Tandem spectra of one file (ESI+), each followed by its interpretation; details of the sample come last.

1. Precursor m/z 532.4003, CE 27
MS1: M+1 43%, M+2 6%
MAJOR (> 20 %) at m/z 437.3390 [C30H45O2+ (C2H9NO3 lost)]	215.1787 [C16H23+]	189.1625 [C14H21+]	187.1470 [C14H19+]	173.1316 [C13H17+]	163.1470 [C12H19+]	161.1315 [C12H17+]	159.1158 [C12H15+]	149.1318 [C11H17+]	147.1159 [C11H15+]	145.1002 [C11H13+]	135.1161 [C10H15+]	133.1005 [C10H13+]	123.1162 [C9H15+]	121.1005 [C9H13+]	119.0849 [C9H11+]	109.1006 [C8H13+]	107.0850 [C8H11+]	105.0693 [C8H9+]	95.0851 [C7H11+]	93.0695 [C7H9+]	81.0695 [C6H9+].
Assignment: C32H54NO5+; most likely C32H50O5 as [M+NH4]+. No structure assigned. Confidence 0.98. RT = 378 s

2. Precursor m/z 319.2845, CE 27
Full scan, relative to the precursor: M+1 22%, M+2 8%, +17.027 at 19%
MAJOR (> 20 %) at m/z 103.0749 [C5H11O2+]	85.1008 [C6H13+].
MODERATE (5–20 %) at m/z 283.7783	245.1228	206.7775	154.8037	150.9935	150.9816	149.0950	97.1007 [C7H13+]	83.0849 [C6H11+]	80.0981	78.9656.
Assignment: C18H39O4+; most likely C18H38O4 as [M+H]+. No structure assigned. Class: Organooxygen compounds. Confidence 0.93. RT = 379 s.
Chance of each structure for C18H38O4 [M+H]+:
  1-[2-[2-(2-methoxyethoxy)ethoxy]ethoxy]undecane, CCCCCCCCCCCOCCOCCOCCOC: 11%
  something else: 89%

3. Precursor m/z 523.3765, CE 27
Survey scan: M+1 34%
MAJOR (> 20 %) at m/z 523.3724 [C32H52NaO4+ (precursor)]	463.3514 [C30H48NaO2+ (C2H4O2 lost)].
Assignment: C32H52NaO4+; most likely C32H52O4 as [M+Na]+. No structure assigned. Confidence 0.94. RT = 380 s

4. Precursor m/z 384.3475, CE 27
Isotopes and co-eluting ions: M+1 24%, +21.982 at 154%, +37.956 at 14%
MAJOR (> 20 %) at m/z 338.3395 [C22H44NO+ (CH2O2 lost)]	321.3131 [C22H41O+ (CH5NO2 lost)]	303.3028 [C22H39+ (CH7NO3 lost)]	149.1316 [C11H17+]	135.1161 [C10H15+]	97.1007 [C7H13+]	95.0851 [C7H11+]	83.0851 [C6H11+].
MODERATE (5–20 %) at m/z 177.1626 [C13H21+]	163.1469 [C12H19+]	142.1215 [C8H16NO+]	139.1107 [C9H15O+]	128.1064 [C7H14NO+]	125.1315 [C9H17+]	123.1162 [C9H15+]	121.1005 [C9H13+]	114.0908 [C6H12NO+]	111.1162 [C8H15+]	111.0797 [C7H11O+]	109.1006 [C8H13+]	100.0749 [C5H10NO+]	81.0695 [C6H9+].
Assignment: C23H46NO3+; most likely C23H45NO3 as [M+H]+. No structure assigned. Confidence 0.93. RT = 380 s.
Chance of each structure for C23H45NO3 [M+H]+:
  23-amino-23-oxotricosanoic acid, NC(=O)CCCCCCCCCCCCCCCCCCCCCC(=O)O: 13%
  something else: 87%

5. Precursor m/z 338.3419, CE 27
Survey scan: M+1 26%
MAJOR (> 20 %) at m/z 338.3393 [C22H44NO+ (precursor)]	321.3130 [C22H41O+ (NH3 lost)]	303.3024 [C22H39+ (H2O + NH3 lost)]	163.1471 [C12H19+ (C10H25NO lost)]	149.1316 [C11H17+ (C11H27NO lost)]	135.1160 [C10H15+]	128.1063 [C7H14NO+]	125.0952 [C8H13O+]	123.1160 [C9H15+]	121.1005 [C9H13+]	114.0908 [C6H12NO+]	111.1162 [C8H15+]	111.0798 [C7H11O+]	109.1006 [C8H13+]	107.0850 [C8H11+]	100.0751 [C5H10NO+]	97.1007 [C7H13+]	97.0643 [C6H9O+]	95.0850 [C7H11+]	85.1007 [C6H13+]	83.0852 [C6H11+]	81.0695 [C6H9+].
Assignment: Ion formula C22H44NO+; adduct and structure open. Class: Fatty Acyls. Possibly formed in the source. Confidence 1.00. RT = 382 s

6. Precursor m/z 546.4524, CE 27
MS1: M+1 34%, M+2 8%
MAJOR (> 20 %) at m/z 215.1778 [C16H23+]	213.1625 [C16H21+]	189.1623 [C14H21+]	187.1468 [C14H19+]	175.1468 [C13H19+]	173.1313 [C13H17+]	161.1313 [C12H17+]	159.1157 [C12H15+]	149.1315 [C11H17+]	147.1161 [C11H15+]	145.1001 [C11H13+]	135.1159 [C10H15+]	133.1005 [C10H13+]	123.1158 [C9H15+]	121.1004 [C9H13+]	119.0848 [C9H11+]	109.1005 [C8H13+]	107.0849 [C8H11+]	105.0691 [C8H9+]	95.0850 [C7H11+]	93.0693 [C7H9+]	81.0695 [C6H9+].
Assignment: Best ion formula, uncertain: C34H60NO4+. Confidence 0.62. RT = 383 s

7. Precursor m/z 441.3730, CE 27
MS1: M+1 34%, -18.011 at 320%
MAJOR (> 20 %) at m/z 441.3700 [C30H49O2+ (precursor)]	203.1783 [C15H23+]	189.1625 [C14H21+]	187.1469 [C14H19+]	175.1468 [C13H19+]	173.1315 [C13H17+]	163.1471 [C12H19+]	161.1315 [C12H17+]	159.1158 [C12H15+]	149.1316 [C11H17+]	147.1161 [C11H15+]	135.1160 [C10H15+]	133.1004 [C10H13+]	123.1161 [C9H15+]	121.1004 [C9H13+]	119.0849 [C9H11+]	109.1006 [C8H13+]	107.0850 [C8H11+]	105.0694 [C8H9+]	95.0851 [C7H11+]	93.0694 [C7H9+]	81.0695 [C6H9+].
Assignment: Ion formula C30H49O2+; adduct and structure open. Class: Prenol lipids. Confidence 1.00. RT = 384 s

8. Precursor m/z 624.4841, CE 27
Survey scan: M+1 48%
MAJOR (> 20 %) at m/z 277.2144 [C18H29O2+]	259.2039 [C18H27O+]	189.1109 [C9H17O4+]	161.1316 [C12H17+]	151.1109 [C10H15O+]	93.0693 [C7H9+].
MODERATE (5–20 %) at m/z 295.2252 [C18H31O3+]	226.9500	216.9212	195.1367 [C12H19O2+]	163.1106 [C11H15O+]	149.1314 [C11H17+]	147.1159 [C11H15+]	139.1108 [C9H15O+]	135.1160 [C10H15+]	133.1003 [C10H13+]	125.0951 [C8H13O+]	121.1003 [C9H13+]	109.1005 [C8H13+]	107.0848 [C8H11+]	95.0849 [C7H11+]	81.0694 [C6H9+].
Assignment: Best ion formula, uncertain: C36H66NO7+. Confidence 0.51. RT = 384 s

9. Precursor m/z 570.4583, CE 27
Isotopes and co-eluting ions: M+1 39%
MAJOR (> 20 %) at m/z 371.2255 [C16H35O9+ (C13H29N lost)]	177.1112 [C8H17O4+]	133.0851 [C6H13O3+]	89.0593 [C4H9O2+].
MODERATE (5–20 %) at m/z 327.1978	283.1723.
MINOR (≤ 5 %) at m/z 406.2833	406.2485	277.0667	87.0437 [C4H7O2+].
Assignment: C29H64NO9+; most likely C29H60O9 as [M+NH4]+. No structure assigned. Class: Organooxygen compounds. Confidence 0.95. RT = 385 s.
Chance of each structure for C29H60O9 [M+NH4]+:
  CCCCCCCCCCCC(C)OCCOCCOCCOCCOCCOCCOCCOCCO: 26%
  CCCCCCCCCCCCCOCCOCCOCCOCCOCCOCCOCCOCCO: 14%
  CCCCCCCCCCC(CC)OCCOCCOCCOCCOCCOCCOCCOCCO (in silico): 4%
  CCCCCCC(CCCCCC)OCCOCCOCCOCCOCCOCCOCCOCCO (in silico): 3%
  something else: 53%

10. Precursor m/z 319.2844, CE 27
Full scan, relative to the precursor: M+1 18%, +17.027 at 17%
MAJOR (> 20 %) at m/z 103.0747 [C5H11O2+]	85.1007 [C6H13+].
MODERATE (5–20 %) at m/z 296.0972	288.8781	287.8983	286.9698	201.7937	178.0897	120.1049	99.9902	97.1006 [C7H13+]	90.9097	83.0849 [C6H11+]	82.8678.
Assignment: C18H39O4+; most likely C18H38O4 as [M+H]+. No structure assigned. Class: Organooxygen compounds. Confidence 0.93. RT = 386 s.
Chance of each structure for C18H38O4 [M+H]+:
  1-[2-[2-(2-methoxyethoxy)ethoxy]ethoxy]undecane, CCCCCCCCCCCOCCOCCOCCOC: 11%
  something else: 89%

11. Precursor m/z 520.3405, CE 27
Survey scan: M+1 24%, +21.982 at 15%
MAJOR (> 20 %) at m/z 309.2766 [C20H37O2+]	184.0721 [C5H15NO4P+].
MODERATE (5–20 %) at m/z 137.0589 [C8H9O2+]	104.1064 [C5H14NO+].
Assignment: LPC 18:2, C26H50NO7P, [M+H]+; lysophosphatidylcholine by its class-specific fragments. RT = 386 s

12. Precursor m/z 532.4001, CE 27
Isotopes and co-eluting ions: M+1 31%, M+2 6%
MAJOR (> 20 %) at m/z 358.3052	215.1777 [C16H23+]	201.1623 [C15H21+]	199.1470 [C15H19+]	189.1625 [C14H21+]	175.1466 [C13H19+]	163.1468 [C12H19+]	161.1314 [C12H17+]	159.1158 [C12H15+]	149.1312 [C11H17+]	148.8366	147.1157 [C11H15+]	135.1160 [C10H15+]	133.1004 [C10H13+]	123.1161 [C9H15+]	121.1004 [C9H13+]	119.0847 [C9H11+]	109.1004 [C8H13+]	107.0851 [C8H11+]	95.0849 [C7H11+]	93.0693 [C7H9+]	81.0693 [C6H9+].
Assignment: Ion formula C32H54NO5+; adduct and structure open. Confidence 0.97. RT = 387 s

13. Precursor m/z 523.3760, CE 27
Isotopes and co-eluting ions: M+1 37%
MAJOR (> 20 %) at m/z 523.3719 [C32H52NaO4+ (precursor)]	463.3512 [C30H48NaO2+ (C2H4O2 lost)].
Assignment: C32H52NaO4+; most likely C32H52O4 as [M+Na]+. No structure assigned. Confidence 0.94. RT = 387 s

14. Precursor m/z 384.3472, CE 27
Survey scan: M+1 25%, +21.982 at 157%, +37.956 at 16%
MAJOR (> 20 %) at m/z 338.3393 [C22H44NO+ (CH2O2 lost)]	321.3130 [C22H41O+ (CH5NO2 lost)]	303.3025 [C22H39+ (CH7NO3 lost)]	149.1315 [C11H17+]	135.1160 [C10H15+]	111.1163 [C8H15+]	97.1006 [C7H13+]	95.0850 [C7H11+]	83.0851 [C6H11+].
MODERATE (5–20 %) at m/z 163.1467 [C12H19+]	142.1215 [C8H16NO+]	137.1315 [C10H17+]	128.1063 [C7H14NO+]	125.1314 [C9H17+]	125.0951 [C8H13O+]	123.1160 [C9H15+]	121.1004 [C9H13+]	114.0907 [C6H12NO+]	111.0796 [C7H11O+]	109.1006 [C8H13+]	100.0748 [C5H10NO+]	81.0695 [C6H9+].
Assignment: C23H46NO3+; most likely C23H45NO3 as [M+H]+. No structure assigned. Confidence 0.93. RT = 387 s.
Chance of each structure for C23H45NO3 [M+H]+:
  23-amino-23-oxotricosanoic acid, NC(=O)CCCCCCCCCCCCCCCCCCCCCC(=O)O: 13%
  something else: 87%

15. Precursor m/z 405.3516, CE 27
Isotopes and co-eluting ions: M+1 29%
MAJOR (> 20 %) at m/z 405.3491 [C30H45+ (precursor)]	159.1158 [C12H15+]	135.1165 [C10H15+]	109.1008 [C8H13+]	95.0850 [C7H11+].
MODERATE (5–20 %) at m/z 269.2249 [C20H29+ (C10H16 lost)]	267.2097 [C20H27+ (C10H18 lost)]	215.1784 [C16H23+ (C14H22 lost)]	187.1475 [C14H19+]	175.1473 [C13H19+]	173.1317 [C13H17+]	163.1475 [C12H19+]	161.1316 [C12H17+]	149.1318 [C11H17+]	147.1162 [C11H15+]	145.1006 [C11H13+]	133.1005 [C10H13+]	123.1164 [C9H15+]	121.1007 [C9H13+]	119.0850 [C9H11+]	107.0850 [C8H11+]	81.0695 [C6H9+].
Assignment: Ion formula C30H45+; adduct and structure open. Confidence 0.98. RT = 388 s.
Chance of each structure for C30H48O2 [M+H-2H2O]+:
  Ganodermadiol, CC(=CCCC(C)C1CCC2(C)C3=CCC4C(C)(CCC(O)C4(C)C)C3=CCC12C)CO: 11%
  something else: 89%

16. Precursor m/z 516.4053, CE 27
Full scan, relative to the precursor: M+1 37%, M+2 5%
MAJOR (> 20 %) at m/z 215.1781 [C16H23+]	201.1626 [C15H21+]	189.1625 [C14H21+]	187.1469 [C14H19+]	175.1469 [C13H19+]	173.1314 [C13H17+]	161.1315 [C12H17+]	159.1158 [C12H15+]	149.1315 [C11H17+]	147.1159 [C11H15+]	145.1003 [C11H13+]	135.1160 [C10H15+]	133.1004 [C10H13+]	123.1161 [C9H15+]	121.1005 [C9H13+]	119.0848 [C9H11+]	109.1006 [C8H13+]	107.0850 [C8H11+]	105.0694 [C8H9+]	95.0851 [C7H11+]	93.0694 [C7H9+]	81.0695 [C6H9+].
Assignment: C32H54NO4+; most likely C32H50O4 as [M+NH4]+. No structure assigned. Confidence 0.92. RT = 389 s

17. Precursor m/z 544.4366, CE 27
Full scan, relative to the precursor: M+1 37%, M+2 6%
MAJOR (> 20 %) at m/z 137.0589 [C8H9O2+]	133.1004 [C10H13+].
MODERATE (5–20 %) at m/z 485.2608	478.2687	217.0150	213.1478 [C12H21O3+]	189.1625 [C14H21+]	159.1155 [C12H15+]	153.0899 [C9H13O2+]	149.1316 [C11H17+]	147.1157 [C11H15+]	147.0790 [C10H11O+]	145.1002 [C11H13+]	127.0743 [C7H11O2+]	121.1005 [C9H13+]	119.0846 [C9H11+]	109.1007 [C8H13+]	107.0853 [C8H11+]	105.0691 [C8H9+]	95.0849 [C7H11+]	93.0693 [C7H9+]	81.0693 [C6H9+].
Assignment: Best ion formula, uncertain: C34H58NO4+. Confidence 0.73. RT = 389 s

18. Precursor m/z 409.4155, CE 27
MAJOR (> 20 %) at m/z 409.4120 [C26H53N2O+ (precursor)]	349.3551 [C23H45N2+ (C3H8O lost)]	84.0803 [C5H10N+].
MODERATE (5–20 %) at m/z 378.3696 [C25H48NO+ (CH5N lost)]	308.3286 [C21H42N+ (C5H11NO lost)]	251.1793	250.1770	100.0748 [C5H10NO+]	81.0181.
MINOR (≤ 5 %) at m/z 178.1188	109.1005 [C8H13+].
Assignment: Ion formula C26H53N2O+; adduct and structure open. Confidence 0.95. RT = 390 s

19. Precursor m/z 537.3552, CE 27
MAJOR (> 20 %) at m/z 477.3309 [C30H46NaO3+ (C2H4O2 lost)]	463.3513 [C30H48NaO2+ (C2H2O3 lost)].
MODERATE (5–20 %) at m/z 459.3187.
Assignment: Ion formula C32H50NaO5+; adduct and structure open. This ion alone may not settle the call. Confidence 0.95. RT = 390 s

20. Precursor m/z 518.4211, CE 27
MAJOR (> 20 %) at m/z 217.0150	137.0589 [C8H9O2+].
MODERATE (5–20 %) at m/z 173.1312 [C13H17+]	161.1315 [C12H17+]	159.1158 [C12H15+]	149.1316 [C11H17+]	147.1160 [C11H15+]	135.1161 [C10H15+]	123.1161 [C9H15+]	121.1005 [C9H13+]	119.0849 [C9H11+]	109.1005 [C8H13+]	107.0851 [C8H11+]	95.0850 [C7H11+]	93.0695 [C7H9+]	81.0695 [C6H9+].
MINOR (≤ 5 %) at m/z 215.1784 [C16H23+]	184.0719	105.0692 [C8H9+].
Assignment: C32H56NO4+; most likely C32H52O4 as [M+NH4]+. No structure assigned. Confidence 0.95. RT = 390 s

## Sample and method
Organism: Helicoverpa armigera
Instrument: Thermo Fusion Tribrid Orbitrap
Sample metadata: time: mid response (12-24 h); treatment: artificial diet (control); medium: artificial diet; material: whole larvae; method: positive mode; sample source: Mid
Dataset: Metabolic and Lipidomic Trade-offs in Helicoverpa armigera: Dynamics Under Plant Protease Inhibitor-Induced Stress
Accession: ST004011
